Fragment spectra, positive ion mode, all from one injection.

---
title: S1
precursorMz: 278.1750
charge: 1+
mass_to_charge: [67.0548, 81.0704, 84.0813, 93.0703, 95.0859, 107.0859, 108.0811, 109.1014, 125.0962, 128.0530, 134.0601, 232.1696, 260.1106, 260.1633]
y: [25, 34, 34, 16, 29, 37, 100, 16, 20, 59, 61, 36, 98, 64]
C16H24NO3+; most likely C16H23NO3 as [M+H]+. No structure assigned. Observed at 7.4 min.
Peak formulas, by exact mass: m/z 67.0548 C5H7+ | m/z 81.0704 C6H9+ | m/z 84.0813 C5H10N+ | m/z 93.0703 C7H9+ | m/z 95.0859 C7H11+ | m/z 107.0859 C8H11+ | m/z 108.0811 C7H10N+ | m/z 109.1014 C8H13+ | m/z 125.0962 C8H13O+ | m/z 134.0601 C8H8NO+ | m/z 232.1696 C15H22NO+ (CH2O2 lost)

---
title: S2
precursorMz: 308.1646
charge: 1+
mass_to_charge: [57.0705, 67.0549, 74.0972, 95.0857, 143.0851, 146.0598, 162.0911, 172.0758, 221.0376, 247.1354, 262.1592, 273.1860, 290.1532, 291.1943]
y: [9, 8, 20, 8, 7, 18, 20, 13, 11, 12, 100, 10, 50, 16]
The ion is C20H22NO2+. Observed at 7.4 min.
Peak formulas, by exact mass: m/z 57.0705 C4H9+ | m/z 67.0549 C5H7+ | m/z 74.0972 C4H12N+ | m/z 95.0857 C7H11+ | m/z 143.0851 C11H11+ | m/z 146.0598 C9H8NO+ | m/z 162.0911 C10H12NO+ | m/z 172.0758 C11H10NO+ | m/z 247.1354 C18H17N+• | m/z 262.1592 C19H20N+ (CH2O2 lost)

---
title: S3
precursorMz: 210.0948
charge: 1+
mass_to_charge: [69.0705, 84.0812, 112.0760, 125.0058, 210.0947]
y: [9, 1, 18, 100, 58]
C11H16NOS+; most likely C11H15NOS as [M+H]+. No structure assigned. Observed at 7.4 min.
Possible structures for C11H15NOS [M+H]+ (probability): (4-methylthiophen-2-yl)-piperidin-1-ylmethanone, Cc1csc(C(=O)N2CCCCC2)c1 16% | (5-methylthiophen-2-yl)-piperidin-1-ylmethanone, Cc1ccc(C(=O)N2CCCCC2)s1 4% | none of these 80%
Peak formulas, by exact mass: m/z 69.0705 C5H9+ | m/z 112.0760 C6H10NO+ (C5H6S lost) | m/z 125.0058 C6H5OS+ (C5H11N lost) | m/z 210.0947 precursor

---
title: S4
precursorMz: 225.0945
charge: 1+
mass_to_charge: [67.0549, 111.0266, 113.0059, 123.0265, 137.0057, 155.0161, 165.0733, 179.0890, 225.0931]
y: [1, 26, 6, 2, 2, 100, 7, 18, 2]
The ion is C12H17O2S+. Observed at 7.4 min.
Peak formulas, by exact mass: m/z 111.0266 C6H7S+ | m/z 113.0059 C5H5OS+ | m/z 155.0161 C7H7O2S+ (C5H10 lost) | m/z 165.0733 C10H13S+ (C2H4O2 lost) | m/z 179.0890 C11H15S+ (CH2O2 lost) | m/z 225.0931 precursor

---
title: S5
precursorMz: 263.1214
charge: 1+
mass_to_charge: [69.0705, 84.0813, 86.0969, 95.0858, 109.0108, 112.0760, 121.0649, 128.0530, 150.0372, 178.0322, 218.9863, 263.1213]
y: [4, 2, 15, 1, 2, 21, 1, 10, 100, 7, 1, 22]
The ion is C14H19N2OS+. Class: Carboxylic acids and derivatives. Observed at 7.4 min.
Peak formulas, by exact mass: m/z 86.0969 C5H12N+ | m/z 112.0760 C6H10NO+ | m/z 128.0530 C6H10NS+ | m/z 150.0372 C8H8NS+ | m/z 178.0322 C9H8NOS+ (C5H11N lost) | m/z 263.1213 precursor

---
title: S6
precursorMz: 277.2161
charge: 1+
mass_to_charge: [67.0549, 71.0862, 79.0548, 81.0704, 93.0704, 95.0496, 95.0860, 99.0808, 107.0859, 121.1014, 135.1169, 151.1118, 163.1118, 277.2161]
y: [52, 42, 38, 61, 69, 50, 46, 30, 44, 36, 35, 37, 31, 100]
The ion is C18H29O2+. Observed at 7.5 min.
Peak formulas, by exact mass: m/z 67.0549 C5H7+ | m/z 71.0862 C5H11+ | m/z 79.0548 C6H7+ | m/z 81.0704 C6H9+ | m/z 93.0704 C7H9+ | m/z 95.0496 C6H7O+ | m/z 95.0860 C7H11+ | m/z 99.0808 C6H11O+ | m/z 107.0859 C8H11+ | m/z 121.1014 C9H13+ | m/z 135.1169 C10H15+ | m/z 151.1118 C10H15O+ | m/z 163.1118 C11H15O+ | m/z 277.2161 precursor

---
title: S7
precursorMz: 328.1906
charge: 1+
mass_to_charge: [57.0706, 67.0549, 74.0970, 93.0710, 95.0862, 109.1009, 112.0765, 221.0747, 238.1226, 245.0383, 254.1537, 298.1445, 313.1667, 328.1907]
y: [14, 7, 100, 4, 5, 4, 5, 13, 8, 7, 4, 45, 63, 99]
The ion is C20H26NO3+. Observed at 7.5 min.
Peak formulas, by exact mass: m/z 57.0706 C4H9+ | m/z 67.0549 C5H7+ | m/z 74.0970 C4H12N+ | m/z 93.0710 C7H9+ | m/z 95.0862 C7H11+ | m/z 109.1009 C8H13+ | m/z 112.0765 C6H10NO+ | m/z 238.1226 C16H16NO+ (C4H10O2 lost) | m/z 298.1445 C18H20NO3+ (C2H6 lost) | m/z 328.1907 precursor

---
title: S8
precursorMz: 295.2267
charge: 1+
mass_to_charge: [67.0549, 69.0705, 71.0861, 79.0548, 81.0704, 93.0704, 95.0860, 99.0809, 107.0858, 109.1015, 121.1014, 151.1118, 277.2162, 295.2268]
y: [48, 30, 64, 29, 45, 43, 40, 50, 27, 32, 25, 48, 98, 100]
The ion is C18H31O3+. Observed at 7.5 min.
Peak formulas, by exact mass: m/z 67.0549 C5H7+ | m/z 69.0705 C5H9+ | m/z 71.0861 C5H11+ | m/z 79.0548 C6H7+ | m/z 81.0704 C6H9+ | m/z 93.0704 C7H9+ | m/z 95.0860 C7H11+ | m/z 99.0809 C6H11O+ | m/z 107.0858 C8H11+ | m/z 109.1015 C8H13+ | m/z 121.1014 C9H13+ | m/z 151.1118 C10H15O+ | m/z 277.2162 C18H29O2+ (H2O lost) | m/z 295.2268 precursor

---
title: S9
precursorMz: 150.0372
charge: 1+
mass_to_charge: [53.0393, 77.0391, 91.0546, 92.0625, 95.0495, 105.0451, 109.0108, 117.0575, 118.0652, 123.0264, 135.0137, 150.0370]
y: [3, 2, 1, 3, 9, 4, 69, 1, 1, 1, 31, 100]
The ion is C8H8NS+. Observed at 7.5 min.
Peak formulas, by exact mass: m/z 53.0393 C4H5+ (C4H3NS lost) | m/z 109.0108 C6H5S+ (C2H3N lost) | m/z 135.0137 C7H5NS+• | m/z 150.0370 precursor

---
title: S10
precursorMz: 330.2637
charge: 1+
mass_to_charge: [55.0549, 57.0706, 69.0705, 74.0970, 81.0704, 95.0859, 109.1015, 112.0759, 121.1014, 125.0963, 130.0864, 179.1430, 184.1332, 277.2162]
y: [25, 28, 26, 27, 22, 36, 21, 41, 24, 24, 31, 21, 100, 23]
The ion is C18H36NO4+. Observed at 7.5 min.
Peak formulas, by exact mass: m/z 55.0549 C4H7+ | m/z 57.0706 C4H9+ | m/z 69.0705 C5H9+ | m/z 81.0704 C6H9+ | m/z 95.0859 C7H11+ | m/z 109.1015 C8H13+ | m/z 121.1014 C9H13+ | m/z 125.0963 C8H13O+ | m/z 179.1430 C12H19O+ | m/z 184.1332 C10H18NO2+ | m/z 277.2162 C18H29O2+ (2 H2O + NH3 lost)

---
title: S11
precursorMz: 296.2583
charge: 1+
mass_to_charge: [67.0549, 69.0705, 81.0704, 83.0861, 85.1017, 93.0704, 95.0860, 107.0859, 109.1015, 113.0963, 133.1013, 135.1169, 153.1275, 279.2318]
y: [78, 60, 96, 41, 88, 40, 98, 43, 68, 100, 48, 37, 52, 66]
The ion is C18H34NO2+. Observed at 7.5 min.
Peak formulas, by exact mass: m/z 67.0549 C5H7+ | m/z 69.0705 C5H9+ | m/z 81.0704 C6H9+ | m/z 83.0861 C6H11+ | m/z 85.1017 C6H13+ | m/z 93.0704 C7H9+ | m/z 95.0860 C7H11+ | m/z 107.0859 C8H11+ | m/z 109.1015 C8H13+ | m/z 113.0963 C7H13O+ | m/z 133.1013 C10H13+ | m/z 135.1169 C10H15+ | m/z 153.1275 C10H17O+

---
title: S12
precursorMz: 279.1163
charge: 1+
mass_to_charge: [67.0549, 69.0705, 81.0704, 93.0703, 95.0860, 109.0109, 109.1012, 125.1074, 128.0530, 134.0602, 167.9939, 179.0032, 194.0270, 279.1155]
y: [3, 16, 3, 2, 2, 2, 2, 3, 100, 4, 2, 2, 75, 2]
C14H19N2O2S+; most likely C14H18N2O2S as [M+H]+. No structure assigned. Class: Benzene and substituted derivatives. Observed at 7.6 min.
Possible structures for C14H18N2O2S [M+H]+ (probability): CN(C(=S)N1CCCCC1)c1ccc(C(=O)O)cc1 (in silico) 11% | none of these 89%
Peak formulas, by exact mass: m/z 69.0705 C5H9+ | m/z 128.0530 C6H10NS+ | m/z 194.0270 C9H8NO2S+ (C5H11N lost) | m/z 279.1155 precursor

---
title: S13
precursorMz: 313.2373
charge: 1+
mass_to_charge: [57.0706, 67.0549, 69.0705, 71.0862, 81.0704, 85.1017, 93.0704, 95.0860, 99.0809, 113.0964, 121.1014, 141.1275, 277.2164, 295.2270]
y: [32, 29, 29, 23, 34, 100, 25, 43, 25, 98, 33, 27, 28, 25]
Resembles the [M+H-H2O]+ spectrum of FA 18:1;O2 (m/z 297.2424); the precursor differs by +O. (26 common, 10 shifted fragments) That gives C18H33O4+. Reads as an extra oxygen (hydroxylated or oxidized form). The formula is firmer than the structure. Observed at 7.6 min.
Peak formulas, by exact mass: m/z 57.0706 C4H9+ | m/z 67.0549 C5H7+ | m/z 69.0705 C5H9+ | m/z 71.0862 C5H11+ | m/z 81.0704 C6H9+ | m/z 85.1017 C6H13+ | m/z 93.0704 C7H9+ | m/z 95.0860 C7H11+ | m/z 99.0809 C6H11O+ | m/z 113.0964 C7H13O+ | m/z 121.1014 C9H13+ | m/z 277.2164 C18H29O2+ (2 H2O lost) | m/z 295.2270 C18H31O3+ (H2O lost)

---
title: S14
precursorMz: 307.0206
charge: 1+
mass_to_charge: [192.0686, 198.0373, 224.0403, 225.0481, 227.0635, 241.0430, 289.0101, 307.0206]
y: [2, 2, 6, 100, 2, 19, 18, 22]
C13H11N2O3S2+; most likely C13H10N2O3S2 as [M+H]+. No structure assigned. Observed at 7.6 min.
Peak formulas, by exact mass: m/z 225.0481 C13H9N2S+ (H2O3S lost) | m/z 241.0430 C13H9N2OS+ (H2O2S lost) | m/z 289.0101 C13H9N2O2S2+ (H2O lost) | m/z 307.0206 precursor

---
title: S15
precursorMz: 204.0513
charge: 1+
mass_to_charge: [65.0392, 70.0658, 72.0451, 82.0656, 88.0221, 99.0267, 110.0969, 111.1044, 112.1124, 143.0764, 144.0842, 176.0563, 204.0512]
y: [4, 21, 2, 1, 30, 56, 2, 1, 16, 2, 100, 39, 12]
Level 4: C8H14NOS2+. Observed at 7.6 min.
Peak formulas, by exact mass: m/z 70.0658 C4H8N+ | m/z 88.0221 C3H6NS+ | m/z 99.0267 C5H7S+ | m/z 112.1124 C7H14N+ (COS2 lost) | m/z 144.0842 C7H14NS+ (COS lost) | m/z 176.0563 C7H14NS2+ (CO lost) | m/z 204.0512 precursor

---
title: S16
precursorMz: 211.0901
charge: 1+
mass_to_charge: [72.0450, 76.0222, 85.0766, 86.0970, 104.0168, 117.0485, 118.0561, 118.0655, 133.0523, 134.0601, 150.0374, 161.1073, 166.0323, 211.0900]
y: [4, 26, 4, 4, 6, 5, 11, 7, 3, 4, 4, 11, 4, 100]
The ion is C10H15N2OS+. Observed at 7.6 min.
Peak formulas, by exact mass: m/z 72.0450 C3H6NO+ | m/z 76.0222 C2H6NS+ | m/z 85.0766 C4H9N2+ | m/z 86.0970 C5H12N+ | m/z 104.0168 C3H6NOS+ | m/z 117.0485 C4H9N2S+ (C6H6O lost) | m/z 118.0655 C8H8N+ (C2H7NOS lost) | m/z 133.0523 C8H7NO+• | m/z 134.0601 C8H8NO+ (C2H7NS lost) | m/z 150.0374 C8H8NS+ (C2H7NO lost) | m/z 161.1073 C10H13N2+ (H2OS lost) | m/z 166.0323 C8H8NOS+ (C2H7N lost) | m/z 211.0900 precursor

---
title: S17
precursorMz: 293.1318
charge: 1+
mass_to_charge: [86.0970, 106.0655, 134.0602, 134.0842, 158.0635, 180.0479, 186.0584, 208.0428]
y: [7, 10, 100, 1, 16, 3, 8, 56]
C15H21N2O2S+; most likely C15H20N2O2S as [M+H]+. No structure assigned. Observed at 7.6 min.
Possible structures for C15H20N2O2S [M+H]+ (probability): CN(C(=O)SCC(=O)N1CCCCC1)c1ccccc1 (in silico) 11% | none of these 89%
Peak formulas, by exact mass: m/z 86.0970 C5H12N+ | m/z 106.0655 C7H8N+ | m/z 134.0602 C8H8NO+ | m/z 158.0635 C7H12NOS+ | m/z 186.0584 C8H12NO2S+ | m/z 208.0428 C10H10NO2S+ (C5H11N lost)

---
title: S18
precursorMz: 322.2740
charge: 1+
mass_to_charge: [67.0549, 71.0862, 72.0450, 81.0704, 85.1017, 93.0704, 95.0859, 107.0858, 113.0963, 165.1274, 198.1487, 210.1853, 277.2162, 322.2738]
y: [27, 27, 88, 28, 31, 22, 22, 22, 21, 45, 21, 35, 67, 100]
The ion is C20H36NO2+. Observed at 7.6 min.
Peak formulas, by exact mass: m/z 67.0549 C5H7+ | m/z 71.0862 C5H11+ | m/z 72.0450 C3H6NO+ | m/z 81.0704 C6H9+ | m/z 85.1017 C6H13+ | m/z 93.0704 C7H9+ | m/z 95.0859 C7H11+ | m/z 107.0858 C8H11+ | m/z 113.0963 C7H13O+ | m/z 165.1274 C11H17O+ | m/z 198.1487 C11H20NO2+ | m/z 210.1853 C13H24NO+ | m/z 277.2162 C18H29O2+ (C2H7N lost) | m/z 322.2738 precursor

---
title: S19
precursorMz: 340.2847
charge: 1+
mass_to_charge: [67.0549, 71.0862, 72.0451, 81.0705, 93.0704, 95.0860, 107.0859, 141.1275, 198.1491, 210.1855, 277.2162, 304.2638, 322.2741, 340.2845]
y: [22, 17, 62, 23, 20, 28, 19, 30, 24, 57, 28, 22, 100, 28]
The ion is C20H38NO3+. Observed at 7.6 min.
Peak formulas, by exact mass: m/z 67.0549 C5H7+ | m/z 71.0862 C5H11+ | m/z 72.0451 C3H6NO+ | m/z 81.0705 C6H9+ | m/z 93.0704 C7H9+ | m/z 95.0860 C7H11+ | m/z 107.0859 C8H11+ | m/z 141.1275 C9H17O+ | m/z 198.1491 C11H20NO2+ | m/z 210.1855 C13H24NO+ | m/z 277.2162 C18H29O2+ (C2H9NO lost) | m/z 304.2638 C20H34NO+ (2 H2O lost) | m/z 322.2741 C20H36NO2+ (H2O lost) | m/z 340.2845 precursor

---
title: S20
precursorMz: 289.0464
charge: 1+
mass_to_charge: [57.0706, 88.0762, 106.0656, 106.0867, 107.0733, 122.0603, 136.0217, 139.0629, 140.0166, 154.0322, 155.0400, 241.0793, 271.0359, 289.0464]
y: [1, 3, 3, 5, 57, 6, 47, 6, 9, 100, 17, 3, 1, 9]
C14H13N2OS2+; most likely C14H12N2OS2 as [M+H]+. No structure assigned. Observed at 7.6 min.
Peak formulas, by exact mass: m/z 107.0733 C7H9N+• | m/z 122.0603 C7H8NO+ | m/z 136.0217 C7H6NS+ | m/z 140.0166 C6H6NOS+ | m/z 154.0322 C7H8NOS+ | m/z 155.0400 C7H9NOS+• | m/z 289.0464 precursor

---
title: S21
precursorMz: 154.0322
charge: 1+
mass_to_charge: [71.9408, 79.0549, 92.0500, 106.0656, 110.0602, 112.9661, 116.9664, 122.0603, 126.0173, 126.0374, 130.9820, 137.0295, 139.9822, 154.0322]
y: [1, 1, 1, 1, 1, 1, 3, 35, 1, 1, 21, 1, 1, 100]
The ion is C7H8NOS+. Observed at 7.6 min.
Peak formulas, by exact mass: m/z 122.0603 C7H8NO+ (S lost) | m/z 154.0322 precursor

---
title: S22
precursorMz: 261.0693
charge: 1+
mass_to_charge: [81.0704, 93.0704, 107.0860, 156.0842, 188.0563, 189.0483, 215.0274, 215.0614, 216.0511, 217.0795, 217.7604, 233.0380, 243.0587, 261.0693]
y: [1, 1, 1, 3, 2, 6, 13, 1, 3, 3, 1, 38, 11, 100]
The ion is C13H13N2O2S+. Observed at 7.7 min.
Peak formulas, by exact mass: m/z 189.0483 C10H9N2S+ (C3H4O2 lost) | m/z 215.0274 C11H7N2OS+ (C2H6O lost) | m/z 217.0795 C12H13N2S+ (CO2 lost) | m/z 233.0380 C11H9N2O2S+ (C2H4 lost) | m/z 243.0587 C13H11N2OS+ (H2O lost) | m/z 261.0693 precursor

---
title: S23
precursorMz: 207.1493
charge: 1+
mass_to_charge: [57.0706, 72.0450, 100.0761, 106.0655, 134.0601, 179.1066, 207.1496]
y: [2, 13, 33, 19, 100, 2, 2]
C12H19N2O+; most likely C12H18N2O as [M+H]+. No structure assigned. Observed at 7.7 min.
Peak formulas, by exact mass: m/z 72.0450 C3H6NO+ | m/z 100.0761 C5H10NO+ | m/z 106.0655 C7H8N+ | m/z 134.0601 C8H8NO+ (C4H11N lost) | m/z 207.1496 precursor

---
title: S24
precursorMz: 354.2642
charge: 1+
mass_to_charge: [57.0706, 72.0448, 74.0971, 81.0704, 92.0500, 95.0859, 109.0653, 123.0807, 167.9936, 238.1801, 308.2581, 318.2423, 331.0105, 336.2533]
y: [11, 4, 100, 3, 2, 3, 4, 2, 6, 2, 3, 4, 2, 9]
The ion is C20H36NO4+. Observed at 7.7 min.
Peak formulas, by exact mass: m/z 57.0706 C4H9+ | m/z 74.0971 C4H12N+ | m/z 109.0653 C7H9O+

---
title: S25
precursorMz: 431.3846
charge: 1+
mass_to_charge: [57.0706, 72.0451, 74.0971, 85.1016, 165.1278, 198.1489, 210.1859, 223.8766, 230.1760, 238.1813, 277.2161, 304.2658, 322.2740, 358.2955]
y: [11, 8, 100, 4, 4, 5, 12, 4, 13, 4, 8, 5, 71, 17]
Unknown. Observed at 7.7 min.

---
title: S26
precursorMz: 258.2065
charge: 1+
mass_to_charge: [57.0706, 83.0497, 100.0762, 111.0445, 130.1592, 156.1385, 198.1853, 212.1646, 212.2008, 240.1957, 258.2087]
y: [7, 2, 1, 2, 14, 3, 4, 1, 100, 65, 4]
C14H28NO3+; most likely C14H27NO3 as [M+H]+. No structure assigned. Class: Fatty Acyls. Observed at 7.7 min.
Possible structures for C14H27NO3 [M+H]+ (probability): 6-(octylamino)-6-oxohexanoic acid, CCCCCCCCNC(=O)CCCCC(=O)O 30% | none of these 70%
Peak formulas, by exact mass: m/z 57.0706 C4H9+ | m/z 130.1592 C8H20N+ | m/z 212.2008 C13H26NO+ (CH2O2 lost) | m/z 240.1957 C14H26NO2+ (H2O lost) | m/z 258.2087 precursor

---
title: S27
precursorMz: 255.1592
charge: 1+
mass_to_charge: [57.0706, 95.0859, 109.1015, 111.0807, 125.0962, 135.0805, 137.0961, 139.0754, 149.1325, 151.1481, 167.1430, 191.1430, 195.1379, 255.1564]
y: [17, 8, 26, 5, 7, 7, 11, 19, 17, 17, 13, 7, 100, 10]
C14H23O4+; most likely C14H22O4 as [M+H]+. No structure assigned. Observed at 7.7 min.
Peak formulas, by exact mass: m/z 57.0706 C4H9+ | m/z 95.0859 C7H11+ | m/z 109.1015 C8H13+ | m/z 111.0807 C7H11O+ | m/z 125.0962 C8H13O+ | m/z 135.0805 C9H11O+ | m/z 137.0961 C9H13O+ | m/z 139.0754 C8H11O2+ | m/z 149.1325 C11H17+ | m/z 151.1481 C11H19+ | m/z 167.1430 C11H19O+ (C3H4O3 lost) | m/z 191.1430 C13H19O+ (CH2O2 + H2O lost) | m/z 195.1379 C12H19O2+ (C2H4O2 lost)

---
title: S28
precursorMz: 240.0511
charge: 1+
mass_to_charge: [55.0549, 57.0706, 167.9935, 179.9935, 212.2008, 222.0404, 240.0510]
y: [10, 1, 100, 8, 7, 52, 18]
C11H14NOS2+; most likely C11H13NOS2 as [M+H]+. No structure assigned. Observed at 7.8 min.
Possible structures for C11H13NOS2 [M+H]+ (probability): 3-(1,3-benzothiazol-2-ylsulfanyl)butan-2-ol, CC(O)C(C)Sc1nc2ccccc2s1 23% | 1-(1,3-benzothiazol-2-ylsulfanyl)butan-2-ol, CCC(O)CSc1nc2ccccc2s1 16% | 4-(1,3-benzothiazol-2-ylsulfanyl)butan-2-ol, CC(O)CCSc1nc2ccccc2s1 5% | none of these 56%
Peak formulas, by exact mass: m/z 55.0549 C4H7+ | m/z 167.9935 C7H6NS2+ (C4H8O lost) | m/z 179.9935 C8H6NS2+ (C3H8O lost) | m/z 222.0404 C11H12NS2+ (H2O lost) | m/z 240.0510 precursor

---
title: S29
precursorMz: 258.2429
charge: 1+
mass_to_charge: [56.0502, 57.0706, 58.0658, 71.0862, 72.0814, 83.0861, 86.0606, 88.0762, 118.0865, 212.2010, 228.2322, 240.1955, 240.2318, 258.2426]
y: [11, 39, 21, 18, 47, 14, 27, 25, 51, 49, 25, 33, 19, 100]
The ion is C15H32NO2+. Observed at 7.8 min.
Peak formulas, by exact mass: m/z 56.0502 C3H6N+ | m/z 57.0706 C4H9+ | m/z 58.0658 C3H8N+ | m/z 71.0862 C5H11+ | m/z 72.0814 C4H10N+ | m/z 83.0861 C6H11+ | m/z 86.0606 C4H8NO+ | m/z 88.0762 C4H10NO+ | m/z 118.0865 C5H12NO2+ | m/z 212.2010 C13H26NO+ (C2H6O lost) | m/z 228.2322 C14H30NO+ (CH2O lost) | m/z 258.2426 precursor

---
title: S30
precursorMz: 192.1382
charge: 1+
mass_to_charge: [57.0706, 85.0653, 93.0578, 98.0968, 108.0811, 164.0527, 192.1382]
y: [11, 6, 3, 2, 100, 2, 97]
C12H18NO+; most likely C12H17NO as [M+H]+. No structure assigned. Observed at 7.9 min.
Possible structures for C12H17NO [M+H]+ (probability): N-(4-methylphenyl)pentanamide, CCCCC(=O)Nc1ccc(C)cc1 22% | 3-methyl-N-(4-methylphenyl)butanamide, Cc1ccc(NC(=O)CC(C)C)cc1 15% | none of these 63%
Peak formulas, by exact mass: m/z 57.0706 C4H9+ | m/z 85.0653 C5H9O+ | m/z 108.0811 C7H10N+ (C5H8O lost) | m/z 192.1382 precursor

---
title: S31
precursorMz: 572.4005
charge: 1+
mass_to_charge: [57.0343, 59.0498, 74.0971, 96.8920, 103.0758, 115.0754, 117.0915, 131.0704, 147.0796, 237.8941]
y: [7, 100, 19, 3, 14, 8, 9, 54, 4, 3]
C27H58NO11+; most likely C27H54O11 as [M+NH4]+. No structure assigned. Observed at 7.9 min.
Possible structures for C27H54O11 [M+NH4]+ (probability): CC(O)COC(C)COC(C)COC(C)COC(C)COC(C)COC(C)COC(C)COC(C)C(=O)O (in silico) 10% | CC(O)COC(C)COC(C)COC(C)C(=O)OC(C)COC(C)COC(C)COC(C)COC(C)CO 8% | CC(O)COC(C)COC(C)COC(C)COC(C)COC(C)COC(C)COC(C)COCCC(=O)O 7% | none of these 75%
Peak formulas, by exact mass: m/z 57.0343 C3H5O+ | m/z 59.0498 C3H7O+ | m/z 103.0758 C5H11O2+ | m/z 115.0754 C6H11O2+ | m/z 117.0915 C6H13O2+ | m/z 131.0704 C6H11O3+

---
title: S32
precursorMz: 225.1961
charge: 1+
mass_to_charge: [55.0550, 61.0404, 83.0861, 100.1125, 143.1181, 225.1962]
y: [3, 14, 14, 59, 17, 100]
[M+H]+ of C13H24N2O: Dicyclohexylurea, O=C(NC1CCCCC1)NC1CCCCC1. Observed at 7.9 min.
Possible structures for C13H24N2O [M+H]+ (probability): Dicyclohexylurea, O=C(NC1CCCCC1)NC1CCCCC1 100% | none of these 0%
Peak formulas, by exact mass: m/z 55.0550 C4H7+ | m/z 83.0861 C6H11+ | m/z 100.1125 C6H14N+ | m/z 143.1181 C7H15N2O+ (C6H10 lost) | m/z 225.1962 precursor

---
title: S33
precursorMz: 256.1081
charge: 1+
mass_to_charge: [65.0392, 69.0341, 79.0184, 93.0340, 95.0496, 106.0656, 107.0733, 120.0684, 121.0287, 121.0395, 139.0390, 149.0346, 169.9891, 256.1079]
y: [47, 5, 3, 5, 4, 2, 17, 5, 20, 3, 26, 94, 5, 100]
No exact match. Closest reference: a known compound, CN(C)c1ccc(N=Nc2ccc(C(=O)O)cc2)cc1 ([M+H]+ 270.1237), shifted by -14.0157 (-CH2). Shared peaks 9, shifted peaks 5. So [M+H]+ of C14H13N3O2. The formula is firmer than the structure. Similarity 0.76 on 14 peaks. Observed at 8.0 min.
Peak formulas, by exact mass: m/z 65.0392 C5H5+ | m/z 79.0184 C5H3O+ | m/z 93.0340 C6H5O+ | m/z 95.0496 C6H7O+ | m/z 106.0656 C7H8N+ | m/z 107.0733 C7H9N+• | m/z 121.0287 C7H5O2+ | m/z 121.0395 C6H5N2O+ | m/z 139.0390 C5H5N3O2+• | m/z 149.0346 C7H5N2O2+ | m/z 256.1079 precursor

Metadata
Acquired on: Q Exactive HF
Preparation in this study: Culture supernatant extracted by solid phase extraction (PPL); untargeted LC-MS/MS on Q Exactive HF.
This injection: material: culture supernatant; extract: solid phase extraction (PPL)
Project: Iron Oxidizing Bacteria Exo-Metabolomics
